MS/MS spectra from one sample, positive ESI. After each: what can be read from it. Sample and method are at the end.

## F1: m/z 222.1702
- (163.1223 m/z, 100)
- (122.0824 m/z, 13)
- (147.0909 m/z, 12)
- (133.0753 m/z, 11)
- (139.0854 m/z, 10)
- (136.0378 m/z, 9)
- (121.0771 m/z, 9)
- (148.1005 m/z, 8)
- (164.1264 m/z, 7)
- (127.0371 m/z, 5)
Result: Likely formula C11H19N5 ([M+H]+, ion C11H20N5+). Confidence 0.94. Retention 2.5 min.
Fragment ions: 121.0771 C7H9N2+ | 133.0753 C8H9N2+ | 147.0909 C9H11N2+ | 163.1223 C10H15N2+

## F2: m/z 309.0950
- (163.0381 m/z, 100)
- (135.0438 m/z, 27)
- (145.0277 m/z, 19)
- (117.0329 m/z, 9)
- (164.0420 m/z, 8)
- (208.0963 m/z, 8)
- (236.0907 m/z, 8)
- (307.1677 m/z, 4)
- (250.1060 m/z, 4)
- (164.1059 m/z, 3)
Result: Ion formula C15H17O7+; adduct and structure open. Likely class: Cinnamic acids and derivatives. Confidence 1.00. Retention 2.6 min.
Fragment ions: 117.0329 C8H5O+ | 135.0438 C8H7O2+ | 145.0277 C9H5O2+ | 163.0381 C9H7O3+

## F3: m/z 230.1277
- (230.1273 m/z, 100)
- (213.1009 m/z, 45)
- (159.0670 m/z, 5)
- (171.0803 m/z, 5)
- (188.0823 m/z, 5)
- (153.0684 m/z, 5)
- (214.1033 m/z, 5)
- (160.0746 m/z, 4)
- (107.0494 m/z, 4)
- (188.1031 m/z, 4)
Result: Ion formula C13H16N3O+; adduct and structure open. Confidence 0.98. Retention 2.7 min.
Fragment ions: 107.0494 C7H7O+ | 153.0684 C12H9+ | 160.0746 C10H10NO+ | 171.0803 C12H11O+ | 188.0823 C10H10N3O+ | 213.1009 C13H13N2O+ | 230.1273 C13H16N3O+ (precursor)

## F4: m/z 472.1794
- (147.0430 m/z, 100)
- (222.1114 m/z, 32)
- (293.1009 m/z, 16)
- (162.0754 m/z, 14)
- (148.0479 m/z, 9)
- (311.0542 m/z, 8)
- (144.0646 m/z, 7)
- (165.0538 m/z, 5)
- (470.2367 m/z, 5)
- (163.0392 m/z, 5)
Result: Ion formula C21H30NO11+; adduct and structure open. Confidence 0.96. Retention 2.7 min.
Fragment ions: 144.0646 C6H10NO3+ | 147.0430 C9H7O2+ | 162.0754 C6H12NO4+ | 163.0392 C9H7O3+ | 165.0538 C9H9O3+ | 222.1114 C12H16NO3+ | 293.1009 C15H17O6+

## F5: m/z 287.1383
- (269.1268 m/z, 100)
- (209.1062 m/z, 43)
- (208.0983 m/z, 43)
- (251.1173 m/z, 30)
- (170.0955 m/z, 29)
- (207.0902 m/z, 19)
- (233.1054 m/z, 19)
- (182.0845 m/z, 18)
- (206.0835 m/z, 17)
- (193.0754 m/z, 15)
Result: Likely formula C16H18N2O3 ([M+H]+, ion C16H19N2O3+). Likely class: Harmala alkaloids. Confidence 0.97. Retention 2.7 min.
Fragment ions: 170.0955 C12H12N+ | 193.0754 C13H9N2+ | 207.0902 C14H11N2+ | 208.0983 C11H14NO3+ | 209.1062 C14H13N2+ | 233.1054 C16H13N2+ | 251.1173 C16H15N2O+ | 269.1268 C16H17N2O2+
Candidates for C16H18N2O3 [M+H]+, with the chance of each: 5-(9H-pyrido[3,4-b]indol-1-yl)pentane-1,2,5-triol, OCC(O)CCC(O)c1nccc2c1[nH]c1ccccc12 (in silico): 0.07 | CC(C(O)CO)C(O)c1nccc2c1[nH]c1ccccc12 (in silico): 0.05 | OCC(O)C(O)CCc1nccc2c1[nH]c1ccccc12 (in silico): 0.03 | none of these: 0.85

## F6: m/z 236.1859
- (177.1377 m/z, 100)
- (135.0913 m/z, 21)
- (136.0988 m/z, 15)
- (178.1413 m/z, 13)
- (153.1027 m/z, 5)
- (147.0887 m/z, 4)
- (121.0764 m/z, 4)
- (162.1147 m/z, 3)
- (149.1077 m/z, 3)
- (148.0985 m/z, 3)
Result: Likely formula C12H21N5 ([M+H]+, ion C12H22N5+). Confidence 0.98. Retention 2.8 min.
Fragment ions: 135.0913 C8H11N2+ | 177.1377 C11H17N2+

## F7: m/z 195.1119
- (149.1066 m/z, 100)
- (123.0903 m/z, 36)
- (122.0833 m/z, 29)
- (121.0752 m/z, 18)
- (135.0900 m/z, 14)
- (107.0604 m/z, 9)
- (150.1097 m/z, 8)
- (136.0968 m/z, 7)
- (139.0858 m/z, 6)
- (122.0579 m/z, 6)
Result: Likely formula C10H14N2O2 ([M+H]+, ion C10H15N2O2+). Likely class: Diazines. Confidence 0.96. Retention 2.8 min.
Fragment ions: 107.0604 C6H7N2+ | 121.0752 C7H9N2+ | 122.0579 C7H8NO+ | 123.0903 C7H11N2+ | 135.0900 C8H11N2+ | 139.0858 C7H11N2O+ | 149.1066 C9H13N2+
Candidates for C10H14N2O2 [M+H]+, with the chance of each: 4-(5,6-dimethylpyrazin-2-yl)butanoic acid, Cc1ncc(CCCC(=O)O)nc1C: 0.10 | Cc1cnc(C)c(CCCC(=O)O)n1 (in silico): 0.07 | Cc1cnc(CCCC(=O)O)c(C)n1 (in silico): 0.04 | none of these: 0.79

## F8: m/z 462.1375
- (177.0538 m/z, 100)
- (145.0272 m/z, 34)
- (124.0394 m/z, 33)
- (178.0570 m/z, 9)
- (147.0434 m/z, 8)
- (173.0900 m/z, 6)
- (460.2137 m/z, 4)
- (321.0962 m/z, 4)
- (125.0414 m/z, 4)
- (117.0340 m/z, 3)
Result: Likely formula C22H23NO10 ([M+H]+, ion C22H24NO10+). Likely class: Cinnamic acids and derivatives. Confidence 0.93. Retention 2.8 min.
Fragment ions: 124.0394 C6H6NO2+ | 145.0272 C9H5O2+ | 147.0434 C9H7O2+ | 177.0538 C10H9O3+
Candidates for C22H23NO10 [M+H]+, with the chance of each: COc1cc(C=CC(=O)OCC2OC(OC(=O)c3cccnc3)C(O)C(O)C2O)ccc1O (in silico): 0.10 | COc1cc(C=CC(=O)OCC2OC([n+]3cccc(C(=O)[O-])c3)C(O)C(O)C2O)ccc1O (in silico): 0.06 | none of these: 0.84

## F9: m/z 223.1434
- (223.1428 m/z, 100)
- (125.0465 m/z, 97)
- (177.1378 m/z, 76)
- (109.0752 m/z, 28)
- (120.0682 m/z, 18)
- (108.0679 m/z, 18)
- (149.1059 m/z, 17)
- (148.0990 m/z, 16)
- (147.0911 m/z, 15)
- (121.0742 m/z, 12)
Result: Ion formula C12H19N2O2+; adduct and structure open. Likely class: Carboxylic acids and derivatives. Confidence 1.00. Retention 2.8 min.
Fragment ions: 109.0752 C6H9N2+ | 121.0742 C7H9N2+ | 147.0911 C9H11N2+ | 149.1059 C9H13N2+ | 177.1378 C11H17N2+ | 223.1428 C12H19N2O2+ (precursor)

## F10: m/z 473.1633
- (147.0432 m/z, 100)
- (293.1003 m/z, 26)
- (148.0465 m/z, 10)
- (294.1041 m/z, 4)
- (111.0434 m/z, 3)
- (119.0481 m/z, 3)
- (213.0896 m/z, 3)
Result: Likely formula C21H28O12 ([M+H]+, ion C21H29O12+). Confidence 0.94. Retention 2.9 min.
Fragment ions: 147.0432 C9H7O2+ | 293.1003 C15H17O6+
Candidates for C21H28O12 [M+H]+, with the chance of each: CC1OC(OCC2OC(O)C(O)C(O)C2O)C(O)C(O)C1OC(=O)C=Cc1ccc(O)cc1 (in silico): 0.10 | CC1OC(OCC2OC(O)C(O)C(O)C2O)C(OC(=O)C=Cc2ccc(O)cc2)C(O)C1O (in silico): 0.05 | none of these: 0.85

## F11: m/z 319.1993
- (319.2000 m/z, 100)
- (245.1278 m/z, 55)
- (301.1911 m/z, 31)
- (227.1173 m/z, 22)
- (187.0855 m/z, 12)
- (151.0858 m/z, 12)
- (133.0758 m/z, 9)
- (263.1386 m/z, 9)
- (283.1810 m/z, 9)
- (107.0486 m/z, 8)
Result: Likely formula C18H26N2O3 ([M+H]+, ion C18H27N2O3+). Confidence 0.93. Retention 3.0 min.
Fragment ions: 107.0486 C7H7O+ | 133.0758 C8H9N2+ | 151.0858 C8H11N2O+ | 187.0855 C11H11N2O+ | 245.1278 C14H17N2O2+ | 263.1386 C14H19N2O3+ | 283.1810 C18H23N2O+ | 301.1911 C18H25N2O2+ | 319.2000 C18H27N2O3+ (precursor)

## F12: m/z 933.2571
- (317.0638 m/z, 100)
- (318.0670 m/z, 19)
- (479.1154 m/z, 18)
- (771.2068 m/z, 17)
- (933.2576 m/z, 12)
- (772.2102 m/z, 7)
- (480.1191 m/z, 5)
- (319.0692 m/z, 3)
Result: Petunidin-3-coumaroyl rutinoside-5-glucoside, C43H49O23, [M]+, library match (level 2). SMILES COc1cc(-c2[o+]c3cc(O)cc(OC4OC(CO)C(O)C(O)C4O)c3cc2OC2OC(COC3OC(C)C(OC(=O)C=Cc4ccc(O)cc4)C(O)C3O)C(O)C(O)C2O)cc(O)c1O Regioisomers cannot be ruled out by MS2. Compound class: Phenylpropanoids and polyketides / Flavonoids. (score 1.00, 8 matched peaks). Retention 3.2 min.
Fragment ions: 317.0638 C16H13O7+ | 933.2576 C43H49O23+ (precursor)

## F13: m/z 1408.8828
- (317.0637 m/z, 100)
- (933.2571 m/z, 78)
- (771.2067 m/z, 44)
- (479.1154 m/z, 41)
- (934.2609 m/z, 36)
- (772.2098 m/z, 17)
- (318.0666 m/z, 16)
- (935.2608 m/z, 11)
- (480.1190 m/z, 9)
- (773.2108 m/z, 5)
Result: Not annotated. Retention 3.2 min.

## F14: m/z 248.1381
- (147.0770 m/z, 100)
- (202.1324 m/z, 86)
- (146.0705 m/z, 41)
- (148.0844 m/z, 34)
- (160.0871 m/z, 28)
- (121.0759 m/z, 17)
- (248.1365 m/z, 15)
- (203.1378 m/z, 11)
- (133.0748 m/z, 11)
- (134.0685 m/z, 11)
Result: Likely formula C13H17N3O2 ([M+H]+, ion C13H18N3O2+). Confidence 0.96. Retention 3.3 min.
Fragment ions: 121.0759 C7H9N2+ | 133.0748 C8H9N2+ | 146.0705 C8H8N3+ | 160.0871 C9H10N3+ | 202.1324 C12H16N3+ | 248.1365 C13H18N3O2+ (precursor)

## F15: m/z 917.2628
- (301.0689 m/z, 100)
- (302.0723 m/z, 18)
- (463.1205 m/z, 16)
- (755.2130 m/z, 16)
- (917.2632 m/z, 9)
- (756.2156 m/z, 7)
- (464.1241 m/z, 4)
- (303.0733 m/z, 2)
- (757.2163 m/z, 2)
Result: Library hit: COc1cc(-c2[o+]c3cccc(OC4OC(CO)C(O)C(O)C4O)c3cc2OC2OC(COC3OC(C)C(OC(=O)C=Cc4ccc(O)cc4)C(O)C3O)C(O)C(O)C2O)cc(O)c1O; C43H49O22; [M]+. Isomers are not excluded. Retention 3.3 min.
Fragment ions: 301.0689 C16H13O6+ | 755.2130 C37H39O17+ | 917.2632 C43H49O22+ (precursor)

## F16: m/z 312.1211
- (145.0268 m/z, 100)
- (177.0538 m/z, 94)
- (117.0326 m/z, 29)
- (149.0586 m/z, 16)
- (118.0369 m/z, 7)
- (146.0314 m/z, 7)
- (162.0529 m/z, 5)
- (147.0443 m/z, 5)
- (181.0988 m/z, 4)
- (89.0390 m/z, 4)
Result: Ion formula C18H18NO4+; adduct and structure open. Confidence 1.00. Retention 3.4 min.
Fragment ions: 117.0326 C8H5O+ | 145.0268 C9H5O2+ | 147.0443 C9H7O2+ | 149.0586 C9H9O2+ | 162.0529 C9H8NO2+ | 177.0538 C10H9O3+ | 181.0988 C14H13+

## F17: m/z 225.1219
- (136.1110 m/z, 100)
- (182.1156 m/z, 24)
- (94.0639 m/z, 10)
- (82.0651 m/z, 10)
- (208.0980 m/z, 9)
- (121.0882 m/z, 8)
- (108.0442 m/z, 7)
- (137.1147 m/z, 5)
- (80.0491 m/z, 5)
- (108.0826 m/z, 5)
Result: Likely formula C11H16N2O3 ([M+H]+, ion C11H17N2O3+). Likely class: Carboxylic acids and derivatives. Confidence 0.99. Retention 3.4 min.
Fragment ions: 80.0491 C5H6N+ | 82.0651 C5H8N+ | 94.0639 C6H8N+ | 108.0442 C6H6NO+ | 136.1110 C9H14N+ | 182.1156 C10H16NO2+ | 208.0980 C11H14NO3+

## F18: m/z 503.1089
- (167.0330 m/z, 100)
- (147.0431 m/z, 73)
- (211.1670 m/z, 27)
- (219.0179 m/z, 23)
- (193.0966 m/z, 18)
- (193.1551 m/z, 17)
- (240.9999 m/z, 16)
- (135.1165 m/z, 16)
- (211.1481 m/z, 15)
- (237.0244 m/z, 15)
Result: Not annotated. Retention 3.5 min.

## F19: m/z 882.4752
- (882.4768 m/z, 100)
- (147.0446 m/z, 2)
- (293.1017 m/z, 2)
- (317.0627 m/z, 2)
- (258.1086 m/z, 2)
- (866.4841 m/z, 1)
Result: Unassigned. Retention 3.5 min.

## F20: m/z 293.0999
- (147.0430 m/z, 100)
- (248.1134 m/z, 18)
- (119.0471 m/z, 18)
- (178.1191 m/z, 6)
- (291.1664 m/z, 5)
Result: No confident match or formula. Retention 3.7 min.

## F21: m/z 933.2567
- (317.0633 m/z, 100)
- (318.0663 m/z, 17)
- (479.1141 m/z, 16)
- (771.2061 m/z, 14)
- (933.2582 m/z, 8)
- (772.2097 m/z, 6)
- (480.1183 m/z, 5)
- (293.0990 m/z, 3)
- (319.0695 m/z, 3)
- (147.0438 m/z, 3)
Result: Level 2: Petunidin-3-coumaroyl rutinoside-5-glucoside | C43H49O23 | [M]+ | COc1cc(-c2[o+]c3cc(O)cc(OC4OC(CO)C(O)C(O)C4O)c3cc2OC2OC(COC3OC(C)C(OC(=O)C=Cc4ccc(O)cc4)C(O)C3O)C(O)C(O)C2O)cc(O)c1O Isomers are not excluded. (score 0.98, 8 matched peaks). Retention 3.8 min.
Fragment ions: 317.0633 C16H13O7+ | 933.2582 C43H49O23+ (precursor)

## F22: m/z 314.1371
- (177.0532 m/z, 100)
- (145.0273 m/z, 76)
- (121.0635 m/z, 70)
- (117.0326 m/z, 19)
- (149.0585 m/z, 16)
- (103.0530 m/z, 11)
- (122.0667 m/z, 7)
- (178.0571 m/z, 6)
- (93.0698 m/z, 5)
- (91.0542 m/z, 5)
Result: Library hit: feruloyltyramine; C18H19NO4; [M+H]+; COc1cc(C=CC(O)=NCCc2ccc(O)cc2)ccc1O. Retention 3.9 min.
Fragment ions: 91.0542 C7H7+ benzyl/tropylium | 93.0698 C7H9+ | 103.0530 C8H7+ | 117.0326 C8H5O+ | 121.0635 C8H9O+ (*CCc1ccc(O)cc1) | 145.0273 C9H5O2+ | 149.0585 C9H9O2+ (*C=Cc1ccc(O)c(OC)c1) | 177.0532 C10H9O3+

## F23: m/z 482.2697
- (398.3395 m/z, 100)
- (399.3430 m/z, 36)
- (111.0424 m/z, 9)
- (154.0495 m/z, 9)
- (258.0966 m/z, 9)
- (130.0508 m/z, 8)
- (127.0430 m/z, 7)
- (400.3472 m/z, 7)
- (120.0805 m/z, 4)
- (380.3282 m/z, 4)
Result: Unassigned. Retention 4.2 min.

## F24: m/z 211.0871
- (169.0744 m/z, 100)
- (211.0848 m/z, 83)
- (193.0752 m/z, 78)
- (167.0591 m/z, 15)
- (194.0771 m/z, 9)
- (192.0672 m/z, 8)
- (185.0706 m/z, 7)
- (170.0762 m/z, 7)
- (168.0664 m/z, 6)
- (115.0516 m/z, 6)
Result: C13H10N2O, seen as [M+H]+. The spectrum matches 1-acetyl beta carboline, c1cc2c([nH]c3ccccc32)c(C(C)=O)n1 (MSI level 2). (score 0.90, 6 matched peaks). Retention 4.8 min.
Fragment ions: 167.0591 C11H7N2+ | 169.0744 C11H9N2+ | 185.0706 C11H9N2O+ | 193.0752 C13H9N2+ | 211.0848 C13H11N2O+ (precursor)

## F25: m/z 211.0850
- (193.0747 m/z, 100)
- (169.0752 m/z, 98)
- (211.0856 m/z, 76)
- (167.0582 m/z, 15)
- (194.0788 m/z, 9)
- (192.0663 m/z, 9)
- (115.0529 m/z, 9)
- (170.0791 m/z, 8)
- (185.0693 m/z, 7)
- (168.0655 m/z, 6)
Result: C13H10N2O, seen as [M+H]+. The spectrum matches 1-acetyl beta carboline, c1ccc2c(c1)[nH]c1c(C(C)=O)nccc12 (MSI level 2). Class: Alkaloids and derivatives > Harmala alkaloids. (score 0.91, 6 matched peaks). Retention 4.8 min.
Fragment ions: 167.0582 C11H7N2+ | 169.0752 C11H9N2+ | 185.0693 C11H9N2O+ | 193.0747 C13H9N2+ | 211.0856 C13H11N2O+ (precursor)

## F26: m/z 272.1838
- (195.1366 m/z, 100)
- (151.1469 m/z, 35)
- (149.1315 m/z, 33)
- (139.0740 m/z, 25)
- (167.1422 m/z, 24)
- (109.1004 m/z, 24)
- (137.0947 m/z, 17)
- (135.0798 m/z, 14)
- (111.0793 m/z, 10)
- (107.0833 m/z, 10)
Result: Likely formula C14H22O4 ([M+NH4]+, ion C14H26NO4+). Confidence 0.98. Retention 5.0 min.
Fragment ions: 109.1004 C8H13+ | 111.0793 C7H11O+ | 135.0798 C9H11O+ | 137.0947 C9H13O+ | 139.0740 C8H11O2+ | 149.1315 C11H17+ | 151.1469 C11H19+ | 167.1422 C11H19O+ | 195.1366 C12H19O2+

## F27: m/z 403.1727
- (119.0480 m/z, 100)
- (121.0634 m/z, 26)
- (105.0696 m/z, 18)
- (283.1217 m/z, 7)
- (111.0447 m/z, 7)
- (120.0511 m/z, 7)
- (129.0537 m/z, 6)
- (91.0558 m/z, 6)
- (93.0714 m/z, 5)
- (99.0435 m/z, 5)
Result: Likely formula C22H26O7 ([M+H]+, ion C22H27O7+). Likely class: Benzene and substituted derivatives. Confidence 0.96. Retention 5.1 min.
Fragment ions: 91.0558 C7H7+ | 93.0714 C7H9+ | 99.0435 C5H7O2+ | 105.0696 C8H9+ | 111.0447 C6H7O2+ | 119.0480 C8H7O+ | 121.0634 C8H9O+ | 129.0537 C6H9O3+
Candidates for C22H26O7 [M+H]+, with the chance of each: Cc1ccc(C2OC3COC(c4ccc(CO)cc4)OC3C(C(O)CO)O2)cc1 (in silico): 0.06 | Cc1ccc(C2OCC3OC(c4ccc(CO)cc4)OC(C(O)CO)C3O2)cc1 (in silico): 0.04 | Cc1ccc(C(=O)OCC(O)C(O)C(O)C2COC(c3ccc(C)cc3)O2)cc1 (in silico): 0.04 | none of these: 0.86

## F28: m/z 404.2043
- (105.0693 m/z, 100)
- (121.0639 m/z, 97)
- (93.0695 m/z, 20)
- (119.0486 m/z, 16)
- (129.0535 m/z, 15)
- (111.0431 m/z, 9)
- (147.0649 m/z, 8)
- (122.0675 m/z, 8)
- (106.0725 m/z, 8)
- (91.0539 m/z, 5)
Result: Ion formula C22H30NO6+; adduct and structure open. Confidence 1.00. Retention 5.3 min.
Fragment ions: 91.0539 C7H7+ | 93.0695 C7H9+ | 105.0693 C8H9+ | 111.0431 C6H7O2+ | 119.0486 C8H7O+ | 121.0639 C8H9O+ | 129.0535 C6H9O3+ | 147.0649 C6H11O4+

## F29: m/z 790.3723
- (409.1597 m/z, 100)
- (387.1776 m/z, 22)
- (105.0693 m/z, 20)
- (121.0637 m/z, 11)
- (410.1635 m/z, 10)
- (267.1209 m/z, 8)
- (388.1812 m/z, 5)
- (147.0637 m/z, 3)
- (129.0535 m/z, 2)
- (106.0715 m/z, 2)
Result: No confident match or formula. Retention 5.3 min.

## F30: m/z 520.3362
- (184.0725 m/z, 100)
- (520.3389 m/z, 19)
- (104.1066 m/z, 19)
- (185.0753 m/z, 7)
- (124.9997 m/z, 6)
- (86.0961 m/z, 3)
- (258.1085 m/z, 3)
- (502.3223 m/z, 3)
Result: [M+H]+ of LPC 18:2, C26H50NO7P (rule-based lipid annotation). Retention 6.3 min.
Fragment ions: 104.1066 C5H14NO+ | 124.9997 C2H6O4P+ | 184.0725 C5H15NO4P+ | 520.3389 C26H51NO7P+ (precursor)

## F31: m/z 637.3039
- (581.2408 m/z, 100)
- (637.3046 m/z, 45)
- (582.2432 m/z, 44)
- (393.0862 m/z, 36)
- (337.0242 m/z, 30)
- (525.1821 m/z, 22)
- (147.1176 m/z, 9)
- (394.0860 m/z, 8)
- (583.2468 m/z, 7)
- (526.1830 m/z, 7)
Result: No annotation. Retention 8.3 min.

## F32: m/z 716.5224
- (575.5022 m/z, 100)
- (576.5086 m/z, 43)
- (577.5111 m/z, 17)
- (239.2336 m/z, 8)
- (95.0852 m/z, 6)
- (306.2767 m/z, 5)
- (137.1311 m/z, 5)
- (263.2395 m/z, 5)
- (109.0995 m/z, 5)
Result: Lipid: PE 34:2 (C39H74NO8P, [M+H]+). Retention 9.2 min.
Fragment ions: 95.0852 C7H11+ | 109.0995 C8H13+ | 137.1311 C10H17+ | 239.2336 C16H31O+ | 263.2395 C18H31O+ | 306.2767 C20H36NO+ | 575.5022 C37H67O4+ | 576.5086 C33H71NO4P+

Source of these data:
Sample origin: Solanum tuberosum
Mass spectrometer: maXis
Study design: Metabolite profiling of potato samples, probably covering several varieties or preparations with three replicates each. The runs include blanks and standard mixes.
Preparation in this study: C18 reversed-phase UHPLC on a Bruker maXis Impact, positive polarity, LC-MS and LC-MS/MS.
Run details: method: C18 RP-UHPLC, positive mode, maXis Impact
Title: Food potato 2018
Repository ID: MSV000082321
